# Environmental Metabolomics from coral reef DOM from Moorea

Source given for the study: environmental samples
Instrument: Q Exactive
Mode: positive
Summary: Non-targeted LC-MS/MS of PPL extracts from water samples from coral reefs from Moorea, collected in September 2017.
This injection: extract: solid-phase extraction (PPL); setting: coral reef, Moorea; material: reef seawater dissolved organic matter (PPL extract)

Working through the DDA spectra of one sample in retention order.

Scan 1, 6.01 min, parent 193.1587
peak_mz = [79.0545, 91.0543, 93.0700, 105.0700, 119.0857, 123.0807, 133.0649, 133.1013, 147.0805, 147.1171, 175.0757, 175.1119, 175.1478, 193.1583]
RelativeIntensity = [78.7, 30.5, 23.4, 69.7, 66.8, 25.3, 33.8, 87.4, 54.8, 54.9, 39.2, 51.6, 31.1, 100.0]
The ion is C13H21O+. Estimated probability 1.00.
Peak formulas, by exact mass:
- 193.1583 precursor
- 175.1478 C13H19+ loss of H2O
- 147.1171 C11H15+ loss of C2H6O
- 133.1013 C10H13+ loss of C3H8O
- 123.0807 C8H11O+ loss of C5H10
- 119.0857 C9H11+ loss of C4H10O
- 105.0700 C8H9+ loss of C5H12O
- 93.0700 C7H9+
- 91.0543 C7H7+
- 79.0545 C6H7+

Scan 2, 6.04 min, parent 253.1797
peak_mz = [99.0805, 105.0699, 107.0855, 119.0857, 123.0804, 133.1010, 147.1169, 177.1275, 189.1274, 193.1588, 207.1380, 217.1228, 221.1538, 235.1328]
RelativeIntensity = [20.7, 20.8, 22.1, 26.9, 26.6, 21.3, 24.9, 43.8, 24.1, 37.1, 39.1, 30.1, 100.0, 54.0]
The ion is C15H25O3+. Estimated probability 1.00.
Peak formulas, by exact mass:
- 221.1538 C14H21O2+ loss of CH4O
- 207.1380 C13H19O2+ loss of C2H6O
- 193.1588 C13H21O+ loss of C2H4O2
- 189.1274 C13H17O+ loss of C2H8O2
- 177.1275 C12H17O+ loss of C3H8O2
- 147.1169 C11H15+
- 133.1010 C10H13+
- 123.0804 C8H11O+
- 119.0857 C9H11+
- 107.0855 C8H11+
- 105.0699 C8H9+
- 99.0805 C6H11O+

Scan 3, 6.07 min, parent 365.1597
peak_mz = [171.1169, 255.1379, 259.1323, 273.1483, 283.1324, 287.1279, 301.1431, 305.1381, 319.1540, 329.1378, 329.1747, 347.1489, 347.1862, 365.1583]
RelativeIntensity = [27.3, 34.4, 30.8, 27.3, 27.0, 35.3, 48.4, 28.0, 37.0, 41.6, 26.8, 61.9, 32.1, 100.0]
The ion is C19H25O7+. Estimated probability 1.00.
Peak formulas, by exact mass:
- 365.1583 precursor
- 347.1489 C19H23O6+ loss of H2O
- 329.1378 C19H21O5+ loss of 2 H2O
- 319.1540 C18H23O5+ loss of CH2O2
- 305.1381 C17H21O5+ loss of C2H4O2
- 301.1431 C18H21O4+ loss of CH2O2 + H2O
- 287.1279 C17H19O4+ loss of C2H6O3
- 283.1324 C18H19O3+ loss of CH6O4
- 273.1483 C17H21O3+ loss of C2H4O4
- 259.1323 C16H19O3+
- 255.1379 C17H19O2+
- 171.1169 C13H15+

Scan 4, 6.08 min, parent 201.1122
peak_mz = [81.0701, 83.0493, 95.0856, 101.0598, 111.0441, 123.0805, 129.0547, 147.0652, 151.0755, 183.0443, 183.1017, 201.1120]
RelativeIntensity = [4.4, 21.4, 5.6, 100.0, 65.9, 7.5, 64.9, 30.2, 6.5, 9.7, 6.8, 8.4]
The ion is C10H17O4+. Estimated probability 1.00.
Peak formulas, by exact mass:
- 201.1120 precursor
- 183.1017 C10H15O3+ loss of H2O
- 151.0755 C9H11O2+ loss of CH6O2
- 147.0652 C6H11O4+ loss of C4H6
- 129.0547 C6H9O3+ loss of C4H8O
- 123.0805 C8H11O+ loss of C2H6O3
- 111.0441 C6H7O2+ loss of C4H10O2
- 101.0598 C5H9O2+
- 95.0856 C7H11+
- 83.0493 C5H7O+
- 81.0701 C6H9+

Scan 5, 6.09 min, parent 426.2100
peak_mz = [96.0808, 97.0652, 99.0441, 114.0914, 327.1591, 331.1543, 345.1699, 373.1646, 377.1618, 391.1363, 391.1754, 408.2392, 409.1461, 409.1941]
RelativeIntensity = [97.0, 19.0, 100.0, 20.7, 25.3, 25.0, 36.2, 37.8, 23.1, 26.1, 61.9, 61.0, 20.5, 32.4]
The ion is C21H32NO8+. Estimated probability 0.99.
Peak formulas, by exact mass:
- 391.1754 C21H27O7+ loss of H2O + NH3
- 373.1646 C21H25O6+ loss of 2 H2O + NH3
- 345.1699 C20H25O5+ loss of CH7NO3
- 331.1543 C19H23O5+ loss of C2H9NO3
- 327.1591 C20H23O4+ loss of CH9NO4
- 99.0441 C5H7O2+
- 97.0652 C6H9O+

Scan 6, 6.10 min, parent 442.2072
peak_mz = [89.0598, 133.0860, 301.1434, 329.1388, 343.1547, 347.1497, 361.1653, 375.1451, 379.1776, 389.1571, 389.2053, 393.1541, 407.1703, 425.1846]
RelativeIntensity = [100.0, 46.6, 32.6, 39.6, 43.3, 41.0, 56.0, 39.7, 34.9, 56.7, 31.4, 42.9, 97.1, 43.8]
The ion is C21H32NO9+. Estimated probability 1.00.
Peak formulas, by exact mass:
- 407.1703 C21H27O8+ loss of H2O + NH3
- 393.1541 C20H25O8+ loss of CH7NO
- 389.2053 C18H31NO8+•
- 375.1451 C20H23O7+ loss of CH9NO2
- 361.1653 C20H25O6+ loss of CH7NO3
- 347.1497 C19H23O6+ loss of C2H9NO3
- 343.1547 C20H23O5+ loss of CH9NO4
- 329.1388 C19H21O5+
- 301.1434 C18H21O4+
- 133.0860 C6H13O3+
- 89.0598 C4H9O2+

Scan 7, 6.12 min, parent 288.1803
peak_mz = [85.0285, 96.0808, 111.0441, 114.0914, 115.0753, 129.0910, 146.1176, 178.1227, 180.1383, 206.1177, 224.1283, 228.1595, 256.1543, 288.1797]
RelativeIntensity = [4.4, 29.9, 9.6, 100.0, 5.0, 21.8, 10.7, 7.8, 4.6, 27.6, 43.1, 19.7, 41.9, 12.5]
The ion is C14H26NO5+. Estimated probability 1.00.
Peak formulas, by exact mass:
- 288.1797 precursor
- 256.1543 C13H22NO4+ loss of CH4O
- 228.1595 C12H22NO3+ loss of C2H4O2
- 224.1283 C12H18NO3+ loss of C2H8O2
- 206.1177 C12H16NO2+ loss of C2H10O3
- 180.1383 C11H18NO+
- 178.1227 C11H16NO+
- 146.1176 C7H16NO2+
- 129.0910 C7H13O2+
- 115.0753 C6H11O2+
- 114.0914 C6H12NO+
- 111.0441 C6H7O2+
- 96.0808 C6H10N+
- 85.0285 C4H5O2+

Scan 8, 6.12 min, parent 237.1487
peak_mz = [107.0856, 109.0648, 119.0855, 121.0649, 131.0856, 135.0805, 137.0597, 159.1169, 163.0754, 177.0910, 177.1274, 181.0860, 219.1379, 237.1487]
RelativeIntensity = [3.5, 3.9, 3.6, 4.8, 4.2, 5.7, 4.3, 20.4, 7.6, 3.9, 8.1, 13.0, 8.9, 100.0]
The ion is C14H21O3+. Estimated probability 1.00.
Peak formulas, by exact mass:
- 237.1487 precursor
- 219.1379 C14H19O2+ loss of H2O
- 181.0860 C10H13O3+ loss of C4H8
- 177.1274 C12H17O+ loss of C2H4O2
- 177.0910 C11H13O2+ loss of C3H8O
- 163.0754 C10H11O2+ loss of C4H10O
- 159.1169 C12H15+ loss of C2H6O3
- 137.0597 C8H9O2+
- 135.0805 C9H11O+
- 131.0856 C10H11+
- 121.0649 C8H9O+
- 119.0855 C9H11+
- 109.0648 C7H9O+
- 107.0856 C8H11+

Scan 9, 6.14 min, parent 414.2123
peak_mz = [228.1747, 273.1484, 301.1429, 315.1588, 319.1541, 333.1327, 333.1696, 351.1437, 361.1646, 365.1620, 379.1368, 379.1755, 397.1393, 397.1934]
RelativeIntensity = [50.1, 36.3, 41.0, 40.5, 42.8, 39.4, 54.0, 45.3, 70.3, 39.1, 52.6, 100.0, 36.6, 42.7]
The ion is C20H32NO8+. Estimated probability 1.00.
Peak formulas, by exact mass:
- 379.1755 C20H27O7+ loss of H2O + NH3
- 361.1646 C20H25O6+ loss of 2 H2O + NH3
- 351.1437 C18H23O7+ loss of C2H9NO
- 333.1696 C19H25O5+ loss of CH7NO3
- 333.1327 C18H21O6+ loss of C2H11NO2
- 319.1541 C18H23O5+ loss of C2H9NO3
- 315.1588 C19H23O4+ loss of CH9NO4
- 301.1429 C18H21O4+
- 273.1484 C17H21O3+
- 228.1747 C16H22N+

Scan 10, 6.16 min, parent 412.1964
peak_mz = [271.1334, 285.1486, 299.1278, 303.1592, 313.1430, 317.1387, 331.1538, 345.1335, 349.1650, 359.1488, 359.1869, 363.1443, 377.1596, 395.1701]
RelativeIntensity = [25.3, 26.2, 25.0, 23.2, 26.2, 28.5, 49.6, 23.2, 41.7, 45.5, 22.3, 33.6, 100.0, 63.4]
C20H30NO8+; most likely C20H26O8 as [M+NH4]+. No structure assigned. Estimated probability 0.97.
Peak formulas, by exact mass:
- 395.1701 C20H27O8+ loss of NH3
- 377.1596 C20H25O7+ loss of H2O + NH3
- 363.1443 C19H23O7+ loss of CH7NO
- 359.1488 C20H23O6+ loss of 2 H2O + NH3
- 349.1650 C19H25O6+ loss of CH5NO2
- 345.1335 C19H21O6+ loss of CH9NO2
- 331.1538 C19H23O5+ loss of CH7NO3
- 317.1387 C18H21O5+ loss of C2H9NO3
- 313.1430 C19H21O4+ loss of CH9NO4
- 303.1592 C18H23O4+
- 299.1278 C18H19O4+
- 285.1486 C18H21O3+
- 271.1334 C17H19O3+

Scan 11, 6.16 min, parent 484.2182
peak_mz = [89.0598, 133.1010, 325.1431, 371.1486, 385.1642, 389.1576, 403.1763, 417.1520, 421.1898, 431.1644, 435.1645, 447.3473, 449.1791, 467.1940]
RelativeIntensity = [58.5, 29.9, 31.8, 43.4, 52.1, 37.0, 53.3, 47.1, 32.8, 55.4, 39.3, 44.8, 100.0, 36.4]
C23H34NO10+; most likely C23H30O10 as [M+NH4]+. No structure assigned. Estimated probability 0.94.
Peak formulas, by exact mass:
- 449.1791 C23H29O9+ loss of H2O + NH3
- 435.1645 C22H27O9+ loss of CH7NO
- 403.1763 C22H27O7+ loss of CH7NO3
- 385.1642 C22H25O6+ loss of CH9NO4
- 371.1486 C21H23O6+
- 325.1431 C20H21O4+
- 133.1010 C10H13+
- 89.0598 C4H9O2+

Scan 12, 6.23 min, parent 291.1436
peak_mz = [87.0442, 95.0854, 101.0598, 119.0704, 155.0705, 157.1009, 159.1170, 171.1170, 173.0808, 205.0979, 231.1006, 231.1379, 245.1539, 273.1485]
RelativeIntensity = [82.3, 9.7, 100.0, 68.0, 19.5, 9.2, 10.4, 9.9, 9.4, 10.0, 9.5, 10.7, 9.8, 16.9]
C13H23O7+; most likely C13H22O7 as [M+H]+. No structure assigned. Estimated probability 0.96.
Peak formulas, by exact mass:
- 173.0808 C8H13O4+
- 159.1170 C12H15+
- 157.1009 C12H13+
- 155.0705 C8H11O3+
- 119.0704 C5H11O3+
- 101.0598 C5H9O2+
- 95.0854 C7H11+
- 87.0442 C4H7O2+

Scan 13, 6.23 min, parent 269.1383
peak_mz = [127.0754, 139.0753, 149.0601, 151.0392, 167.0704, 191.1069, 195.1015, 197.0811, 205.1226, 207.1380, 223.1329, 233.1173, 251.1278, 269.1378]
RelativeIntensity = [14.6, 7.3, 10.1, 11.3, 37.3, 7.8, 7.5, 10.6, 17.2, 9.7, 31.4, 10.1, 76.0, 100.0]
C14H21O5+; most likely C14H20O5 as [M+H]+. No structure assigned. Estimated probability 0.86.
Peak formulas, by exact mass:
- 269.1378 precursor
- 251.1278 C14H19O4+ loss of H2O
- 233.1173 C14H17O3+ loss of 2 H2O
- 223.1329 C13H19O3+ loss of CH2O2
- 207.1380 C13H19O2+ loss of CH2O3
- 205.1226 C13H17O2+ loss of CH2O2 + H2O
- 197.0811 C10H13O4+ loss of C4H8O
- 195.1015 C11H15O3+ loss of C3H6O2
- 191.1069 C12H15O2+ loss of C2H6O3
- 167.0704 C9H11O3+
- 151.0392 C8H7O3+
- 149.0601 C9H9O2+
- 139.0753 C8H11O2+
- 127.0754 C7H11O2+

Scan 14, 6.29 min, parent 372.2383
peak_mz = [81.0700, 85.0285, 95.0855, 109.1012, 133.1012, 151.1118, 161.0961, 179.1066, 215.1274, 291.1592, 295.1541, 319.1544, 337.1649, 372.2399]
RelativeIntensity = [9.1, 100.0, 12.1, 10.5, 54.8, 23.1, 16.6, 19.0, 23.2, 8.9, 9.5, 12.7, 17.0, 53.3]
Level 3: CAR 12:2;O2 | C19H33NO6 | [M+H]+.
Peak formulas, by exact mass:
- 372.2399 precursor
- 295.1541 C16H23O5+ loss of C3H11NO
- 291.1592 C17H23O4+ loss of C2H11NO2
- 215.1274 C11H19O4+
- 179.1066 C11H15O2+
- 161.0961 C11H13O+
- 151.1118 C10H15O+
- 133.1012 C10H13+
- 109.1012 C8H13+
- 95.0855 C7H11+
- 85.0285 C4H5O2+
- 81.0700 C6H9+

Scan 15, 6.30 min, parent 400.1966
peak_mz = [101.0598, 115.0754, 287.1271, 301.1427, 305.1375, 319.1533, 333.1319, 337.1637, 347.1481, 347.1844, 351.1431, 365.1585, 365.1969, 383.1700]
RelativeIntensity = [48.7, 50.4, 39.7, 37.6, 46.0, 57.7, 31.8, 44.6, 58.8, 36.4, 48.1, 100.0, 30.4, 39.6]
C19H30NO8+; most likely C19H26O8 as [M+NH4]+. No structure assigned. Estimated probability 0.98.
Peak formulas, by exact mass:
- 383.1700 C19H27O8+ loss of NH3
- 365.1585 C19H25O7+ loss of H2O + NH3
- 351.1431 C18H23O7+ loss of CH7NO
- 347.1481 C19H23O6+ loss of 2 H2O + NH3
- 337.1637 C18H25O6+ loss of CH5NO2
- 319.1533 C18H23O5+ loss of CH7NO3
- 305.1375 C17H21O5+ loss of C2H9NO3
- 301.1427 C18H21O4+ loss of CH9NO4
- 287.1271 C17H19O4+
- 115.0754 C6H11O2+
- 101.0598 C5H9O2+

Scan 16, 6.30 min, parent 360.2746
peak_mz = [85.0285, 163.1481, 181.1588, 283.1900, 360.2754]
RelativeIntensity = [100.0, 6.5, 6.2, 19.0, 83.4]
[M+H]+ of CAR 12:0;O, C19H37NO5 (rule-based lipid annotation).
Peak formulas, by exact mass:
- 360.2754 precursor
- 283.1900 C16H27O4+ loss of C3H11NO
- 181.1588 C12H21O+
- 163.1481 C12H19+
- 85.0285 C4H5O2+

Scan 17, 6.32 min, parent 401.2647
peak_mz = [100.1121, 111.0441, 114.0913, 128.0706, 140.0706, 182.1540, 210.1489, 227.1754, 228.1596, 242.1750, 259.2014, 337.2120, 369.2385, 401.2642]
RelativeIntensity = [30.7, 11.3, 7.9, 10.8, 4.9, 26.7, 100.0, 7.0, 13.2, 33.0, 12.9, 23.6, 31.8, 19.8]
C20H37N2O6+; most likely C20H36N2O6 as [M+H]+. No structure assigned. Likely class: Fatty Acyls. Estimated probability 1.00.
Chance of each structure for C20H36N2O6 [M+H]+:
- COC(=O)CCCCC(=O)NCCCCCCNC(=O)CCCCC(=O)OC 24%
- O=C(O)CCCCCC(=O)NCCCCCCNC(=O)CCCCCC(=O)O 3%
- none of these 73%
Peak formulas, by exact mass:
- 401.2642 precursor
- 369.2385 C19H33N2O5+ loss of CH4O
- 337.2120 C18H29N2O4+ loss of C2H8O2
- 259.2014 C13H27N2O3+
- 242.1750 C13H24NO3+
- 228.1596 C12H22NO3+
- 227.1754 C12H23N2O2+
- 210.1489 C12H20NO2+
- 182.1540 C11H20NO+
- 140.0706 C7H10NO2+
- 128.0706 C6H10NO2+
- 114.0913 C6H12NO+
- 111.0441 C6H7O2+
- 100.1121 C6H14N+

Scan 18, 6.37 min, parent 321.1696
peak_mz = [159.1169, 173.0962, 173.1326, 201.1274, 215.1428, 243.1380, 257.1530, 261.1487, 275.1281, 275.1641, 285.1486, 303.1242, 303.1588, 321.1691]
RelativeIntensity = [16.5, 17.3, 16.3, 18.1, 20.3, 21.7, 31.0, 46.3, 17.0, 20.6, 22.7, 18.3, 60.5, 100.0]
The ion is C18H25O5+. Estimated probability 1.00.
Peak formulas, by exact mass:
- 321.1691 precursor
- 303.1588 C18H23O4+ loss of H2O
- 285.1486 C18H21O3+ loss of 2 H2O
- 275.1641 C17H23O3+ loss of CH2O2
- 275.1281 C16H19O4+ loss of C2H6O
- 261.1487 C16H21O3+ loss of C2H4O2
- 257.1530 C17H21O2+ loss of CH2O2 + H2O
- 243.1380 C16H19O2+ loss of C2H6O3
- 215.1428 C15H19O+
- 201.1274 C14H17O+
- 173.1326 C13H17+
- 173.0962 C12H13O+
- 159.1169 C12H15+

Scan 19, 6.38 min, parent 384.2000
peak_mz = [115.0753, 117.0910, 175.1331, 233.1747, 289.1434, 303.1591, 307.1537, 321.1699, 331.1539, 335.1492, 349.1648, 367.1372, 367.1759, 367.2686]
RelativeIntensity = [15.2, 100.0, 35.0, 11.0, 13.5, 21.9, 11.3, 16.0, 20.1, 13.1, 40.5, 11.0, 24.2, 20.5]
C19H30NO7+; most likely C19H26O7 as [M+NH4]+. No structure assigned. Estimated probability 0.98.
Peak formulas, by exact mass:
- 367.1759 C19H27O7+ loss of NH3
- 349.1648 C19H25O6+ loss of H2O + NH3
- 335.1492 C18H23O6+ loss of CH7NO
- 331.1539 C19H23O5+ loss of 2 H2O + NH3
- 321.1699 C18H25O5+ loss of CH5NO2
- 307.1537 C17H23O5+ loss of C2H7NO2
- 303.1591 C18H23O4+ loss of CH7NO3
- 289.1434 C17H21O4+ loss of C2H9NO3
- 233.1747 C12H25O4+
- 175.1331 C9H19O3+
- 117.0910 C6H13O2+
- 115.0753 C6H11O2+

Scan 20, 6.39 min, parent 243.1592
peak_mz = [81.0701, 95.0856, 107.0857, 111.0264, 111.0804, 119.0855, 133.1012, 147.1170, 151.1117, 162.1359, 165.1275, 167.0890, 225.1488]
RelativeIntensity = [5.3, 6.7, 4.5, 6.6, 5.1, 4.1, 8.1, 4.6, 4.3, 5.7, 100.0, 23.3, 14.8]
C13H23O4+; most likely C13H22O4 as [M+H]+. No structure assigned. Estimated probability 0.81.
Peak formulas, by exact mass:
- 225.1488 C13H21O3+ loss of H2O
- 165.1275 C11H17O+ loss of C2H6O3
- 151.1117 C10H15O+ loss of C3H8O3
- 147.1170 C11H15+ loss of C2H8O4
- 133.1012 C10H13+
- 119.0855 C9H11+
- 111.0804 C7H11O+
- 107.0857 C8H11+
- 95.0856 C7H11+
- 81.0701 C6H9+
